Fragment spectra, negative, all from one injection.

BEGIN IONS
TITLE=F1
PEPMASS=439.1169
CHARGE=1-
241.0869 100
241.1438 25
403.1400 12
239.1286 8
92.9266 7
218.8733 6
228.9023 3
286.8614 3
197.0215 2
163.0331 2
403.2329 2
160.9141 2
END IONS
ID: Likely formula C21H24O8 ([M+Cl]-, ion C21H24ClO8-). Estimated probability 0.93. tR 56 s. Energy setting: 21.5.
Assigned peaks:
  239.1286 = C13H19O4-
  241.0869 = C15H13O3-
  241.1438 = C13H21O4-
  403.1400 = C21H23O8- loss of HCl

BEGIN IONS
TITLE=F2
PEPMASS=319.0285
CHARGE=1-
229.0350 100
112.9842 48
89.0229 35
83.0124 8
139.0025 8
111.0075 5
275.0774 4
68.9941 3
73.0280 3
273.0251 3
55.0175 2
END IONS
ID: Likely formula C7H10O7 ([M+CF3COO]-, ion C9H10F3O9-). Another ion of the same compound would help confirm this. Estimated probability 0.92. tR 51 s. Energy setting: 21.5.
Assigned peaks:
  83.0124 = C2H2F3-
  229.0350 = C9H9O7- loss of HF3O2

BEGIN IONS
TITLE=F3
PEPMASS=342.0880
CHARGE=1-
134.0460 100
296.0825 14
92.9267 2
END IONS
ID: The ion is C12H16N5O5S-. Class: 5'-deoxyribonucleosides. Estimated probability 1.00. tR 53 s. Energy setting: 21.5.
Assigned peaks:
  134.0460 = C4H8NO4-
  296.0825 = C11H14N5O3S- loss of CH2O2

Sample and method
Species: Solanum lycopersicum
Mass spectrometer: Thermo Q Exactive Plus Orbitrap
Study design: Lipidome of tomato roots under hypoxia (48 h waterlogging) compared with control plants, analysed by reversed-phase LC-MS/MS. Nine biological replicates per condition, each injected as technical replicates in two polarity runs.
Sample: strain: Moneymaker; treatment: hypoxia (48 h waterlogging); extract: isopropanol/chloroform/methanol lipid extraction; material: roots; method: C30 reversed phase, negative mode
Dataset: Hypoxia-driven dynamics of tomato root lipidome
